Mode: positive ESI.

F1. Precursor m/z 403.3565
401.305 10
401.268 7
386.348 28
385.349 100 C27H45O+ loss of H2O
384.280 11
383.337 15
383.296 9
380.732 9
367.329 20
343.275 7
303.942 6
273.223 8 C19H29O+ loss of C8H18O
271.246 7
260.119 7
228.965 6
203.182 14
199.137 6
195.003 6
187.147 10 C14H19+
186.138 7
173.132 11 C13H17+
166.052 7
161.132 32 C12H17+
160.126 7
157.094 7
151.078 7
149.131 7 C11H17+
143.090 11
137.127 7
135.120 12
123.080 6 C8H11O+
119.089 7
111.119 6
109.103 6 C8H13+
107.086 6 C8H11+
85.054 6
Call: Composition C27H47O2+; not identified further. RT = 8.5 min.
Structure candidates for C27H46O2 [M+H]+, most likely first: 25-Hydroxycholesterol, CC(CCCC(C)(C)O)C1CCC2C3CC=C4CC(O)CCC4(C)C3CCC12C: 0.21; 20S-Hydroxycholesterol, CC(C)CCCC(C)(O)C1CCC2C3CC=C4CC(O)CCC4(C)C3CCC21C: 0.13; 5Alpha-Cholestan-3Beta-Ol-6-One, CC(C)CCCC(C)C1CCC2C3CC(=O)C4CC(O)CCC4(C)C3CCC12C: 0.04; not listed: 0.62

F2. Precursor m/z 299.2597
299.260 100 C18H35O3+ precursor
282.257 5
281.249 14 C18H33O2+ loss of H2O
268.179 2
264.245 4
263.239 15 C18H31O+ loss of 2 H2O
254.264 2
253.253 9 C17H33O+ loss of CH2O2
245.230 7
235.243 4 C17H31+ loss of CH2O2 + H2O
193.160 4
185.154 2 C11H21O2+ loss of C7H14O
175.151 2
169.164 2
167.148 2
165.129 2
161.133 2 C12H17+ loss of C6H18O3
153.165 2 C11H21+ loss of C7H14O3
151.150 2
147.115 3 C11H15+ loss of C7H20O3
142.132 3
141.127 15 C9H17O+ loss of C9H18O2
139.152 2
137.134 3 C10H17+ loss of C8H18O3
137.095 2 C9H13O+ loss of C9H22O2
135.117 2 C10H15+ loss of C8H20O3
125.132 4 C9H17+ loss of C9H18O3
123.118 8 C9H15+ loss of C9H20O3
119.088 2
111.117 6 C8H15+ loss of C10H20O3
109.101 5 C8H13+ loss of C10H22O3
97.100 7 C7H13+
95.086 5 C7H11+
85.064 2 C5H9O+
83.085 2 C6H11+
81.069 6 C6H9+
Call: Composition C18H35O3+; not identified further. RT = 8.8 min

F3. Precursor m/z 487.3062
487.307 53 C29H43O6+ precursor
485.327 17
484.392 6
484.333 4
470.291 4
469.295 18 C29H41O5+ loss of H2O
451.283 4
299.171 6
291.231 12 C19H31O2+ loss of C10H12O4
279.240 3
263.129 5 C15H19O4+
251.131 7
245.119 4
237.113 12 C13H17O4+
235.106 7
233.116 4
231.106 10
223.097 6 C12H15O4+
221.085 4
219.175 3
217.088 4
209.082 4
199.084 4
198.084 8
197.083 100 C10H13O4+
195.105 4
169.086 4
163.149 4
151.076 5 C9H11O2+
149.131 4 C11H17+
147.119 3
135.119 4
123.118 4 C9H15+
109.102 4 C8H13+
105.070 4 C8H9+
95.085 6 C7H11+
Call: Composition C29H43O6+; not identified further. RT = 9.6 min

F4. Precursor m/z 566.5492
566.552 100 C36H72NO3+ precursor
564.458 3
564.333 3
564.269 2
563.423 4
557.210 2
549.542 3
548.544 11 C36H70NO2+ loss of H2O
464.376 3
430.381 3
331.184 3
321.228 2
310.312 10 C20H40NO+
308.294 3 C20H38NO+
301.292 11
300.291 36 C18H38NO2+
300.246 4
285.306 3
283.279 7
282.281 37 C18H36NO+
271.219 3
270.285 5
264.270 4 C18H34N+
252.274 6
249.118 2
237.118 2
197.081 2
164.920 4
151.110 2
146.078 2
137.062 3
135.117 2 C10H15+
135.006 3
129.051 3
101.070 5
81.071 3 C6H9+
Call: Composition C36H72NO3+; not identified further. RT = 11.0 min

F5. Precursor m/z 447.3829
447.382 10 C29H51O3+ precursor
445.370 10
445.328 5
429.372 9
428.366 19
427.357 25
400.399 2
363.297 3
345.272 2
245.158 3
205.127 6
191.104 2
190.099 2
189.090 2
166.987 3
166.095 17
165.092 100 C10H13O2+
164.082 4
149.098 3
137.096 5 C9H13O+
Call: Composition C29H51O3+; not identified further. RT = 11.3 min

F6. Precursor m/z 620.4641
620.468 52 C33H67NO7P+ precursor
618.509 7
618.421 3
618.373 2
617.517 15
617.473 5
617.424 6
617.393 4
481.459 3
480.459 13
479.448 28 C31H59O3+ loss of C2H8NO4P
438.304 3
380.217 7 C17H35NO6P+
366.270 3
365.265 5
364.263 31 C18H39NO4P+
350.244 7 C17H37NO4P+
339.167 3
285.247 2
279.271 4 C19H35O+
271.230 9
266.287 6 C18H36N+
258.217 15
257.213 100 C15H29O3+
201.181 2
201.032 2
201.007 2
183.176 6
149.135 2
123.118 2
109.102 3
97.066 3
81.067 3
Call: Ion C33H67NO7P+, likely [M+H]+ of C33H66NO7P; structure open. RT = 12.3 min

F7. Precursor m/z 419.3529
419.354 100 C27H47O3+ precursor
209.123 2
154.058 10
153.056 94 C8H9O3+
125.061 5 C7H9O2+
Call: Ion C27H47O3+, likely [M+H]+ of C27H46O3; structure open. RT = 12.5 min.
Structure candidates for C27H46O3 [M+H]+, most likely first: CCCCCCCCCCCCCCCCCCCCC1=CC(=O)C=C(OC)C1=O (in silico): 0.08; COc1c(O)cc(O)cc1CCC(C)CCCC(C)CCCC(C)CCC=C(C)C: 0.04; not listed: 0.88

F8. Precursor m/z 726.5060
726.505 56 C40H73NO8P+ precursor
724.541 10
723.558 29
723.439 10
722.571 10
687.435 6
686.436 6
685.439 16
588.491 7
587.496 10
586.486 38 C37H64NO4+ loss of C3H9O4P
585.486 100 C38H65O4+ loss of C2H8NO4P
526.476 8
441.271 6
440.287 7
420.258 7
399.166 10
353.268 5 C21H37O4+
323.244 7
307.267 7
300.255 6 C17H34NO3+
299.263 14
299.231 8
279.231 6 C18H31O2+
229.202 6
207.176 6 C14H23O+
184.080 16
171.118 5 C13H15+
157.101 5 C12H13+
123.118 5 C9H15+
123.084 6
118.084 6
117.070 13 C9H9+
107.083 5
105.043 5
86.098 6
Call: Fragments are those of a phosphatidylethanolamine. Mass fits PE 35:4, C40H72NO8P, as [M+H]+. RT = 12.6 min

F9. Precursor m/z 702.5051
700.590 7
700.504 15
699.813 6
699.530 9
699.477 11
699.414 7
682.578 7
589.508 6
585.495 7
562.494 52 C32H69NO4P+ loss of C6H4O4
561.482 100
542.540 10
541.532 6
540.541 14
536.428 6
523.532 10
522.528 11 C34H68NO2+ loss of C4H5O6P
520.503 9
490.329 7 C25H49NO6P+
445.116 6
381.167 9
371.238 6
339.290 13 C21H39O3+
319.068 8
284.298 8
268.266 10 C17H34NO+
264.275 9
264.242 13
263.242 18
256.254 6
205.196 6 C15H25+
200.209 7
175.154 7
101.069 22
95.086 7 C7H11+
81.069 17 C6H9+
Call: phosphatidylethanolamine; PE 33:2; C38H72NO8P; [M+H]+. Sum composition; the individual chains are not resolved. RT = 12.8 min

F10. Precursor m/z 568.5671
568.567 100 C36H74NO3+ precursor
566.550 2
565.412 1
551.565 1
550.545 2
328.324 2 C20H42NO2+
313.331 1
312.330 6
310.314 4
302.292 1
301.295 6
300.291 33 C18H38NO2+
284.293 1
283.286 3
283.260 1
282.281 26 C18H36NO+
270.282 4 C17H36NO+
265.254 3 C18H33O+
264.269 2 C18H34N+
258.162 1
252.269 2 C17H34N+
240.274 1
109.100 1
83.087 1 C6H11+
79.053 1
Call: Composition C36H74NO3+; not identified further. RT = 13.0 min

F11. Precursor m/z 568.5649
568.566 100 C36H74NO3+ precursor
566.591 1
566.510 1
566.463 4
565.564 2
565.462 5
552.542 1
550.545 2
534.516 1
393.414 1
345.285 1
344.285 1
328.323 2 C20H42NO2+
327.272 2
326.270 8
313.327 2
312.328 9 C20H42NO+
310.309 4 C20H40NO+
309.705 1
301.292 5 C22H37+
300.292 28 C18H38NO2+
283.283 5
282.280 22 C18H36NO+
271.288 1
270.277 2 C17H36NO+
266.286 1
265.257 1
264.269 1 C18H34N+
254.289 2
253.272 1
252.270 2 C17H34N+
251.239 3 C17H31O+
239.059 1
97.099 1
81.071 1 C6H9+
76.038 1
Call: Composition C36H74NO3+; not identified further. RT = 13.7 min

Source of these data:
Source: Mus musculus
Instrument: maXis
Preparation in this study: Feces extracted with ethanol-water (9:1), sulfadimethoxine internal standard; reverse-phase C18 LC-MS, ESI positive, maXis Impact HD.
Health: NASH, obese, no b or t cells
Strain: C57Bl/6
Time: 11 months
Treatment: high-fat diet
Extract: ethanol-water (9:1)
Material: feces
Antibiotics: none
Method: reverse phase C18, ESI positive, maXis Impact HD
Genotype: Rag1 knockout
Dataset: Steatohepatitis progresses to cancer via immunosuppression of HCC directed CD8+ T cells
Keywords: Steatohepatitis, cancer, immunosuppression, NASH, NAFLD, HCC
